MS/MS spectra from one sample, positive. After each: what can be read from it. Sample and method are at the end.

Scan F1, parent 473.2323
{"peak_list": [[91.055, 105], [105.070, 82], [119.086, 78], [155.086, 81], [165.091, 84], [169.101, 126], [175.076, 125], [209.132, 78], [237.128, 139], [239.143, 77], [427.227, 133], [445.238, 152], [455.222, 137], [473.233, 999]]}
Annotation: Best ion formula, uncertain: C30H33O5+. (p = 0.89). CE 27.5.
Peak assignments: 473.233 = C30H33O5+ precursor | 455.222 = C30H31O4+ (loss of H2O) | 445.238 = C29H33O4+ (loss of CO) | 427.227 = C29H31O3+ (loss of CH2O2) | 239.143 = C17H19O+ | 237.128 = C17H17O+ | 209.132 = C16H17+ | 175.076 = C11H11O2+ | 169.101 = C13H13+ | 165.091 = C10H13O2+ | 155.086 = C12H11+ | 119.086 = C9H11+ | 105.070 = C8H9+ | 91.055 = C7H7+

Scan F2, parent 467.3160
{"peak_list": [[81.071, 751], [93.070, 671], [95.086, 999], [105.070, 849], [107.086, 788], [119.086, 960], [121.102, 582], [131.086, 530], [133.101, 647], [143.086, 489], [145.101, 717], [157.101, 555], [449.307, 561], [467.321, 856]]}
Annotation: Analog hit: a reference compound | CC1(C(=O)O)CCC2(C)CCC3(C)C(=C2C1)CC(=O)C1C2(C)CCC(=O)C(C)(C)C2CCC13C | [M+H]+ | delta -2.0157 | -H2. Likely C30H42O4, observed as [M+H]+. Suggests two fewer hydrogens (one more ring or double bond). The formula is firmer than the structure. CE 27.5.
Peak assignments: 467.321 = C30H43O4+ precursor | 449.307 = C30H41O3+ (loss of H2O) | 157.101 = C12H13+ | 145.101 = C11H13+ | 143.086 = C11H11+ | 133.101 = C10H13+ | 131.086 = C10H11+ | 121.102 = C9H13+ | 119.086 = C9H11+ | 107.086 = C8H11+ | 105.070 = C8H9+ | 95.086 = C7H11+ | 93.070 = C7H9+ | 81.071 = C6H9+

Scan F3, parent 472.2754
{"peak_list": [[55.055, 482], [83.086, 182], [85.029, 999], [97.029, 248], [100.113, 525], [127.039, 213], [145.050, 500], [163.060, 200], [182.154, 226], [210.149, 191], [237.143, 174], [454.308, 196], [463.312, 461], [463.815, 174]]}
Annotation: Ion formula C20H42NO11+; adduct and structure open. (p = 0.97). CE 27.5.
Peak assignments: 210.149 = C12H20NO2+ | 182.154 = C11H20NO+ | 163.060 = C6H11O5+ | 145.050 = C6H9O4+ | 127.039 = C6H7O3+ | 97.029 = C5H5O2+ | 85.029 = C4H5O2+ | 83.086 = C6H11+ | 55.055 = C4H7+

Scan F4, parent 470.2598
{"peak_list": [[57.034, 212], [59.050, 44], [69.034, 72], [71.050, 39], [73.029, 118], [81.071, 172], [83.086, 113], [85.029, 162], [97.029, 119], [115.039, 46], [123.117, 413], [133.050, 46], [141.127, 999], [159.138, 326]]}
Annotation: Ion C20H40NO11+, likely [M+NH4]+ of C20H36O11; structure open. Likely class: Fatty Acyls. (p = 0.96). CE 27.5.
Peak assignments: 159.138 = C9H19O2+ | 141.127 = C9H17O+ | 133.050 = C5H9O4+ | 123.117 = C9H15+ | 115.039 = C5H7O3+ | 97.029 = C5H5O2+ | 85.029 = C4H5O2+ | 83.086 = C6H11+ | 81.071 = C6H9+ | 73.029 = C3H5O2+ | 69.034 = C4H5O+ | 59.050 = C3H7O+ | 57.034 = C3H5O+

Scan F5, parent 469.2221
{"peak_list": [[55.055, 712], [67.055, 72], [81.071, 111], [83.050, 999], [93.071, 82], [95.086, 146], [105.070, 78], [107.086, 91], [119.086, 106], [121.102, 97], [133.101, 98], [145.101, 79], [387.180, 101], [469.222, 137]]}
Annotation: Ion formula C27H33O7+; adduct and structure open. (p = 0.97). CE 27.5.
Peak assignments: 469.222 = C27H33O7+ precursor | 387.180 = C22H27O6+ (loss of C5H6O) | 145.101 = C11H13+ | 133.101 = C10H13+ | 121.102 = C9H13+ | 119.086 = C9H11+ | 107.086 = C8H11+ | 105.070 = C8H9+ | 95.086 = C7H11+ | 93.071 = C7H9+ | 83.050 = C5H7O+ | 81.071 = C6H9+ | 67.055 = C5H7+ | 55.055 = C4H7+

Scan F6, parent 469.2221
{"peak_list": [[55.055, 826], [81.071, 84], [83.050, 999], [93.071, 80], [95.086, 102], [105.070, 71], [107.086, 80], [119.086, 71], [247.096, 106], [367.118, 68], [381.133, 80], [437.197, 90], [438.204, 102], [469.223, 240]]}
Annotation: Ion formula C27H33O7+; adduct and structure open. (p = 0.97). CE 27.5.
Peak assignments: 469.223 = C27H33O7+ precursor | 438.204 = C26H30O6+• | 437.197 = C26H29O6+ (loss of CH4O) | 367.118 = C21H19O6+ (loss of C6H14O) | 247.096 = C14H15O4+ | 119.086 = C9H11+ | 107.086 = C8H11+ | 105.070 = C8H9+ | 95.086 = C7H11+ | 93.071 = C7H9+ | 83.050 = C5H7O+ | 81.071 = C6H9+ | 55.055 = C4H7+

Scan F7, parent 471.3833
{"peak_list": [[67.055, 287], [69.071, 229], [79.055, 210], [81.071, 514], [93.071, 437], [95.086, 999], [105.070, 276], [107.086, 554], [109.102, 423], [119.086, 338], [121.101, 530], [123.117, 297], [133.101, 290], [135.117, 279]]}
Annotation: Ion C31H51O3+, likely [M+H]+ of C31H50O3; structure open. (p = 0.90). CE 27.5.
Peak assignments: 135.117 = C10H15+ | 133.101 = C10H13+ | 123.117 = C9H15+ | 121.101 = C9H13+ | 119.086 = C9H11+ | 109.102 = C8H13+ | 107.086 = C8H11+ | 105.070 = C8H9+ | 95.086 = C7H11+ | 93.071 = C7H9+ | 81.071 = C6H9+ | 79.055 = C6H7+ | 69.071 = C5H9+ | 67.055 = C5H7+

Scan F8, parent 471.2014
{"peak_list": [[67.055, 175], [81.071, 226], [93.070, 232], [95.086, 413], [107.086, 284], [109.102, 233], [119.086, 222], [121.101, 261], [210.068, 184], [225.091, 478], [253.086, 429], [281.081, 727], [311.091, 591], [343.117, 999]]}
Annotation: Best ion formula, uncertain: C26H31O8+. (p = 0.84). CE 27.5.
Peak assignments: 343.117 = C19H19O6+ (loss of C7H12O2) | 311.091 = C18H15O5+ (loss of C8H16O3) | 281.081 = C17H13O4+ (loss of C9H18O4) | 253.086 = C16H13O3+ | 225.091 = C15H13O2+ | 210.068 = C14H10O2+• | 121.101 = C9H13+ | 119.086 = C9H11+ | 109.102 = C8H13+ | 107.086 = C8H11+ | 95.086 = C7H11+ | 93.070 = C7H9+ | 81.071 = C6H9+ | 67.055 = C5H7+

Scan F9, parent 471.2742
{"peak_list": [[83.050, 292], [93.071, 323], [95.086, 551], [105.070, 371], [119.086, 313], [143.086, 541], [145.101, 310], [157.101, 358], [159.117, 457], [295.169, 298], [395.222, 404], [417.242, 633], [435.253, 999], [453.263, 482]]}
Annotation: Ion formula C28H39O6+; adduct and structure open. (p = 0.99). CE 27.5.
Peak assignments: 453.263 = C28H37O5+ (loss of H2O) | 435.253 = C28H35O4+ (loss of 2 H2O) | 417.242 = C28H33O3+ (loss of 3 H2O) | 395.222 = C25H31O4+ (loss of C3H8O2) | 295.169 = C20H23O2+ (loss of C8H16O4) | 159.117 = C12H15+ | 157.101 = C12H13+ | 145.101 = C11H13+ | 143.086 = C11H11+ | 119.086 = C9H11+ | 105.070 = C8H9+ | 95.086 = C7H11+ | 93.071 = C7H9+ | 83.050 = C5H7O+

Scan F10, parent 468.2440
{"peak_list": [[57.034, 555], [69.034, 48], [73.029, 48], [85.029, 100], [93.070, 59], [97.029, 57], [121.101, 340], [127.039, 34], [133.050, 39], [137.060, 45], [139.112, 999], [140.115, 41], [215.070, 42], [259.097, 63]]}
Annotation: Ion C20H38NO11+, likely [M+NH4]+ of C20H34O11; structure open. (p = 0.97). CE 27.5.
Peak assignments: 215.070 = C13H11O3+ | 139.112 = C9H15O+ | 137.060 = C8H9O2+ | 121.101 = C9H13+ | 97.029 = C5H5O2+ | 93.070 = C7H9+ | 85.029 = C4H5O2+ | 73.029 = C3H5O2+ | 69.034 = C4H5O+ | 57.034 = C3H5O+

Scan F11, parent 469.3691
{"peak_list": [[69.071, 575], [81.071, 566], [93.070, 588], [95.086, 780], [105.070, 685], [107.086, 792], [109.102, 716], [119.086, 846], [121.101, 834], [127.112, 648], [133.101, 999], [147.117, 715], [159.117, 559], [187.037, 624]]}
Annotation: Ion C31H49O3+, likely [M+H]+ of C31H48O3; structure open. Likely class: Prenol lipids. (p = 0.82). CE 27.5.
Peak assignments: 159.117 = C12H15+ | 147.117 = C11H15+ | 133.101 = C10H13+ | 127.112 = C8H15O+ | 121.101 = C9H13+ | 119.086 = C9H11+ | 109.102 = C8H13+ | 107.086 = C8H11+ | 105.070 = C8H9+ | 95.086 = C7H11+ | 93.070 = C7H9+ | 81.071 = C6H9+ | 69.071 = C5H9+

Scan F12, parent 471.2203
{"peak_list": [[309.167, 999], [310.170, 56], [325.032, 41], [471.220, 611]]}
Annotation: Ion formula C21H36NaO10+; adduct and structure open. (p = 0.93). CE 27.5.
Peak assignments: 471.220 = C21H36NaO10+ precursor | 309.167 = C15H26NaO5+ (loss of C6H10O5)

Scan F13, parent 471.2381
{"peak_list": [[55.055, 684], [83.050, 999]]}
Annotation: Ion formula C27H35O7+; adduct and structure open. (p = 0.95). CE 27.5.
Peak assignments: 83.050 = C5H7O+ | 55.055 = C4H7+

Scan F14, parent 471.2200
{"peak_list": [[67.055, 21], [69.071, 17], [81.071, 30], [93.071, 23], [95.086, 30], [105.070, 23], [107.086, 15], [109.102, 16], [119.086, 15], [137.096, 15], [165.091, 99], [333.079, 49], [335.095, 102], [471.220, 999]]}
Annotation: Ion C21H36NaO10+, likely [M+Na]+ of C21H36O10; structure open. Likely class: Prenol lipids. (p = 0.97). CE 27.5.
Peak assignments: 471.220 = C21H36NaO10+ precursor | 335.095 = C11H20NaO10+ (loss of C10H16) | 333.079 = C11H18NaO10+ (loss of C10H18) | 165.091 = C10H13O2+ | 137.096 = C9H13O+ | 119.086 = C9H11+ | 109.102 = C8H13+ | 107.086 = C8H11+ | 105.070 = C8H9+ | 95.086 = C7H11+ | 93.071 = C7H9+ | 81.071 = C6H9+ | 69.071 = C5H9+ | 67.055 = C5H7+

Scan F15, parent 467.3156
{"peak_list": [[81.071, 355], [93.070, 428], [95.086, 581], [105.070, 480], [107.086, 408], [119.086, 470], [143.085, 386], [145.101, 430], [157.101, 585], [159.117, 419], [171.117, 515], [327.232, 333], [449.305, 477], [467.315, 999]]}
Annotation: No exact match. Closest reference: Asiatic Acid, CC1CCC2(C(=O)O)CCC3(C)C(=CCC4C5(C)CC(O)C(O)C(C)(CO)C5CCC43C)C2C1C ([M+H-H2O]+ 471.3469), shifted by -4.0313 (-H4). That gives C30H43O4+. The formula is firmer than the structure. CE 27.5.
Peak assignments: 467.315 = C30H43O4+ precursor | 449.305 = C30H41O3+ (loss of H2O) | 171.117 = C13H15+ | 159.117 = C12H15+ | 157.101 = C12H13+ | 145.101 = C11H13+ | 143.085 = C11H11+ | 119.086 = C9H11+ | 107.086 = C8H11+ | 105.070 = C8H9+ | 95.086 = C7H11+ | 93.070 = C7H9+ | 81.071 = C6H9+

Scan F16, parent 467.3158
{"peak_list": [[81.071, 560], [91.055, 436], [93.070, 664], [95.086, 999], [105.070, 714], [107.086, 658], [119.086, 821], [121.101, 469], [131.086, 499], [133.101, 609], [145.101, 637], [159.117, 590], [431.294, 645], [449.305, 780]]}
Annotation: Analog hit: enoxolone | CC1(C(=O)O)CCC2(C)CCC3(C)C(=CC(=O)C4C5(C)CCC(O)C(C)(C)C5CCC43C)C2C1 | [M+H-H2O]+ | delta +13.9793 | +O -H2. Ion formula C30H43O4+. Probably CH2 oxidized to a carbonyl; the site is not known. Treat the relationship as a lead only. CE 27.5.
Peak assignments: 449.305 = C30H41O3+ (loss of H2O) | 159.117 = C12H15+ | 145.101 = C11H13+ | 133.101 = C10H13+ | 131.086 = C10H11+ | 121.101 = C9H13+ | 119.086 = C9H11+ | 107.086 = C8H11+ | 105.070 = C8H9+ | 95.086 = C7H11+ | 93.070 = C7H9+ | 91.055 = C7H7+ | 81.071 = C6H9+

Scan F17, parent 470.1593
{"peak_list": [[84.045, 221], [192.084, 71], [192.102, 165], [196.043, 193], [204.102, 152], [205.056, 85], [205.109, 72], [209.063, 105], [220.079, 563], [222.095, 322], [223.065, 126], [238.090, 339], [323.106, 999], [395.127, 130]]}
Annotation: Ion C20H28N3O8S+, likely [M+H]+ of C20H27N3O8S; structure open. Likely class: Carboxylic acids and derivatives. (p = 0.91). CE 27.5.
Peak assignments: 395.127 = C18H23N2O6S+ (loss of C2H5NO2) | 323.106 = C15H19N2O4S+ (loss of C5H9NO4) | 238.090 = C12H16NO2S+ | 222.095 = C12H16NOS+ | 220.079 = C12H14NOS+ | 209.063 = C11H13O2S+ | 204.102 = C12H14NO2+ | 196.043 = C9H10NO2S+ | 192.102 = C11H14NO2+ | 192.084 = C11H14NS+ | 84.045 = C4H6NO+

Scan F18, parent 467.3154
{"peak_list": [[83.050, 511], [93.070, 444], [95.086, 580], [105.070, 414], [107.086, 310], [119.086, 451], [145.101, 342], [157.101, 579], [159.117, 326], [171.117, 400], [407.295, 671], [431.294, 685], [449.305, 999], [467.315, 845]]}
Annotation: Level 3: related to the [M+H-H2O]+ ion of Asiatic Acid, CC1CCC2(C(=O)O)CCC3(C)C(=CCC4C5(C)CC(O)C(O)C(C)(CO)C5CCC43C)C2C1C, with -H4 (-4.0313 Da). That gives C30H43O4+. Treat the relationship as a lead only. CE 27.5.
Peak assignments: 467.315 = C30H43O4+ precursor | 449.305 = C30H41O3+ (loss of H2O) | 431.294 = C30H39O2+ (loss of 2 H2O) | 171.117 = C13H15+ | 159.117 = C12H15+ | 157.101 = C12H13+ | 145.101 = C11H13+ | 119.086 = C9H11+ | 107.086 = C8H11+ | 105.070 = C8H9+ | 95.086 = C7H11+ | 93.070 = C7H9+

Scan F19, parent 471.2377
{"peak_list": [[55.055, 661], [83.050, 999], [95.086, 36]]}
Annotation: Ion formula C27H35O7+; adduct and structure open. (p = 0.95). CE 27.5.
Peak assignments: 83.050 = C5H7O+ | 55.055 = C4H7+

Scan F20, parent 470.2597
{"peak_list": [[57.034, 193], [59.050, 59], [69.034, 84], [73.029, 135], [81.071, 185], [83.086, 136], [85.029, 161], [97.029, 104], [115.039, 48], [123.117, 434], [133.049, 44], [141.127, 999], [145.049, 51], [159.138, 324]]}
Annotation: Ion C20H40NO11+, likely [M+NH4]+ of C20H36O11; structure open. Likely class: Fatty Acyls. (p = 0.96). CE 27.5.
Peak assignments: 159.138 = C9H19O2+ | 145.049 = C6H9O4+ | 141.127 = C9H17O+ | 133.049 = C5H9O4+ | 123.117 = C9H15+ | 115.039 = C5H7O3+ | 97.029 = C5H5O2+ | 85.029 = C4H5O2+ | 83.086 = C6H11+ | 81.071 = C6H9+ | 73.029 = C3H5O2+ | 69.034 = C4H5O+ | 59.050 = C3H7O+ | 57.034 = C3H5O+

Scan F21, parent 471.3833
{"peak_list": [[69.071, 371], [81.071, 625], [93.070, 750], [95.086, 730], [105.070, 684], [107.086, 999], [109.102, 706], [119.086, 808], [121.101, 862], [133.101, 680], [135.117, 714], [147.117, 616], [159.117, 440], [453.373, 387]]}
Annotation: Ion C31H51O3+, likely [M+H]+ of C31H50O3; structure open. (p = 0.89). CE 27.5.
Peak assignments: 453.373 = C31H49O2+ (loss of H2O) | 159.117 = C12H15+ | 147.117 = C11H15+ | 135.117 = C10H15+ | 133.101 = C10H13+ | 121.101 = C9H13+ | 119.086 = C9H11+ | 109.102 = C8H13+ | 107.086 = C8H11+ | 105.070 = C8H9+ | 95.086 = C7H11+ | 93.070 = C7H9+ | 81.071 = C6H9+ | 69.071 = C5H9+

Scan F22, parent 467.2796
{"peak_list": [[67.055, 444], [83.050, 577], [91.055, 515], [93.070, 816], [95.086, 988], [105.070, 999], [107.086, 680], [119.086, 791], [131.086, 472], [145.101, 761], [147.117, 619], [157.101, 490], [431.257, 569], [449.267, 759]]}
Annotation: Best ion formula, uncertain: C29H39O5+. (p = 0.77). CE 27.5.
Peak assignments: 157.101 = C12H13+ | 147.117 = C11H15+ | 145.101 = C11H13+ | 131.086 = C10H11+ | 119.086 = C9H11+ | 107.086 = C8H11+ | 105.070 = C8H9+ | 95.086 = C7H11+ | 93.070 = C7H9+ | 91.055 = C7H7+ | 83.050 = C5H7O+ | 67.055 = C5H7+

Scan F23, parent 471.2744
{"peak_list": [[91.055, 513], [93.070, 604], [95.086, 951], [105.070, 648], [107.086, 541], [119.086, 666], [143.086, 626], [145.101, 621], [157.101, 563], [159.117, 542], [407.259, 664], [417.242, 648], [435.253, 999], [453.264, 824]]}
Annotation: Ion formula C28H39O6+; adduct and structure open. (p = 0.99). CE 27.5.
Peak assignments: 453.264 = C28H37O5+ (loss of H2O) | 435.253 = C28H35O4+ (loss of 2 H2O) | 417.242 = C28H33O3+ (loss of 3 H2O) | 407.259 = C27H35O3+ (loss of CH2O2 + H2O) | 159.117 = C12H15+ | 157.101 = C12H13+ | 145.101 = C11H13+ | 143.086 = C11H11+ | 119.086 = C9H11+ | 107.086 = C8H11+ | 105.070 = C8H9+ | 95.086 = C7H11+ | 93.070 = C7H9+ | 91.055 = C7H7+

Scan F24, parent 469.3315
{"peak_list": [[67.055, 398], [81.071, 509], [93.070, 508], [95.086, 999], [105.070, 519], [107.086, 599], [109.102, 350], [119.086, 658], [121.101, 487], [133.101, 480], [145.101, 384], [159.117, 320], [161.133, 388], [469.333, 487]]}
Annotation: Ion C30H45O4+, likely [M+H]+ of C30H44O4; structure open. Likely class: Prenol lipids. (p = 0.82). CE 27.5.
Peak assignments: 469.333 = C30H45O4+ precursor | 161.133 = C12H17+ | 159.117 = C12H15+ | 145.101 = C11H13+ | 133.101 = C10H13+ | 121.101 = C9H13+ | 119.086 = C9H11+ | 109.102 = C8H13+ | 107.086 = C8H11+ | 105.070 = C8H9+ | 95.086 = C7H11+ | 93.070 = C7H9+ | 81.071 = C6H9+ | 67.055 = C5H7+

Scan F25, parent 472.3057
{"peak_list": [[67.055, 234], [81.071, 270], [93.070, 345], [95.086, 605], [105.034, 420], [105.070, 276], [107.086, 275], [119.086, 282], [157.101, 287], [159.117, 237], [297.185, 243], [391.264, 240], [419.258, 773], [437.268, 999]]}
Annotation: Ion C28H42NO5+, likely [M+NH4]+ of C28H38O5; structure open. (p = 0.97). CE 27.5.
Peak assignments: 437.268 = C28H37O4+ (loss of H2O + NH3) | 419.258 = C28H35O3+ (loss of 2 H2O + NH3) | 391.264 = C27H35O2+ (loss of CH7NO3) | 297.185 = C20H25O2+ (loss of C8H17NO3) | 159.117 = C12H15+ | 157.101 = C12H13+ | 119.086 = C9H11+ | 107.086 = C8H11+ | 105.070 = C8H9+ | 105.034 = C7H5O+ | 95.086 = C7H11+ | 93.070 = C7H9+ | 81.071 = C6H9+ | 67.055 = C5H7+

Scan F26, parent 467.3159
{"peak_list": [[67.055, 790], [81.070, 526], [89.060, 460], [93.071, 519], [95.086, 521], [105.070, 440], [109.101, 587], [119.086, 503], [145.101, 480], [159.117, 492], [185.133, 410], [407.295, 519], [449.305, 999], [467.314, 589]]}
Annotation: Ion formula C30H43O4+; adduct and structure open. (p = 0.99). CE 27.5.
Peak assignments: 467.314 = C30H43O4+ precursor | 449.305 = C30H41O3+ (loss of H2O) | 407.295 = C28H39O2+ (loss of C2H4O2) | 185.133 = C14H17+ | 159.117 = C12H15+ | 145.101 = C11H13+ | 119.086 = C9H11+ | 109.101 = C8H13+ | 105.070 = C8H9+ | 95.086 = C7H11+ | 93.071 = C7H9+ | 81.070 = C6H9+ | 67.055 = C5H7+

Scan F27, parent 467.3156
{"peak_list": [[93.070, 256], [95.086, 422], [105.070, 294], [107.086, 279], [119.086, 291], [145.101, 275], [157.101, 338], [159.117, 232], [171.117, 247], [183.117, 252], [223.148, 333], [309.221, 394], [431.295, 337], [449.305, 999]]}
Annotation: Ion formula C30H43O4+; adduct and structure open. (p = 1.00). CE 27.5.
Peak assignments: 449.305 = C30H41O3+ (loss of H2O) | 431.295 = C30H39O2+ (loss of 2 H2O) | 223.148 = C17H19+ | 183.117 = C14H15+ | 171.117 = C13H15+ | 159.117 = C12H15+ | 157.101 = C12H13+ | 145.101 = C11H13+ | 119.086 = C9H11+ | 107.086 = C8H11+ | 105.070 = C8H9+ | 95.086 = C7H11+ | 93.070 = C7H9+

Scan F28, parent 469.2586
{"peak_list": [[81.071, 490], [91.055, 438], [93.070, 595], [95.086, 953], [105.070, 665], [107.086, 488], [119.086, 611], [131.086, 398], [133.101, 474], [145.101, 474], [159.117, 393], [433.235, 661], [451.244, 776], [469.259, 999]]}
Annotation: Ion formula C28H37O6+; adduct and structure open. (p = 0.99). CE 27.5.
Peak assignments: 469.259 = C28H37O6+ precursor | 159.117 = C12H15+ | 145.101 = C11H13+ | 133.101 = C10H13+ | 131.086 = C10H11+ | 119.086 = C9H11+ | 107.086 = C8H11+ | 105.070 = C8H9+ | 95.086 = C7H11+ | 93.070 = C7H9+ | 91.055 = C7H7+ | 81.071 = C6H9+

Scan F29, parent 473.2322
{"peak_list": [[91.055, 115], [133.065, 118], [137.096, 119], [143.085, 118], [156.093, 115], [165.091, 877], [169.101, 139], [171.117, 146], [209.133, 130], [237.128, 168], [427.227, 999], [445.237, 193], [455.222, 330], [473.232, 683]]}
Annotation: Best ion formula, uncertain: C30H33O5+. (p = 0.86). CE 27.5.
Peak assignments: 473.232 = C30H33O5+ precursor | 455.222 = C30H31O4+ (loss of H2O) | 445.237 = C29H33O4+ (loss of CO) | 427.227 = C29H31O3+ (loss of CH2O2) | 237.128 = C17H17O+ | 209.133 = C16H17+ | 171.117 = C13H15+ | 169.101 = C13H13+ | 165.091 = C10H13O2+ | 156.093 = C12H12+• | 143.085 = C11H11+ | 137.096 = C9H13O+ | 133.065 = C9H9O+ | 91.055 = C7H7+

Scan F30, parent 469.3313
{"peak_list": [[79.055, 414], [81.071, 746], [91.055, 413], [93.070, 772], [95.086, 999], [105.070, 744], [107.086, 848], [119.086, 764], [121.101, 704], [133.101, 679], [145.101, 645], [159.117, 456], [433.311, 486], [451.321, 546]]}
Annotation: Ion C30H45O4+, likely [M+H]+ of C30H44O4; structure open. Likely class: Prenol lipids. (p = 0.83). CE 27.5.
Peak assignments: 451.321 = C30H43O3+ (loss of H2O) | 433.311 = C30H41O2+ (loss of 2 H2O) | 159.117 = C12H15+ | 145.101 = C11H13+ | 133.101 = C10H13+ | 121.101 = C9H13+ | 119.086 = C9H11+ | 107.086 = C8H11+ | 105.070 = C8H9+ | 95.086 = C7H11+ | 93.070 = C7H9+ | 91.055 = C7H7+ | 81.071 = C6H9+ | 79.055 = C6H7+

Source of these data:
Source given for the study: Schisandra chinensis
Mass spectrometer: Q Exactive
Title: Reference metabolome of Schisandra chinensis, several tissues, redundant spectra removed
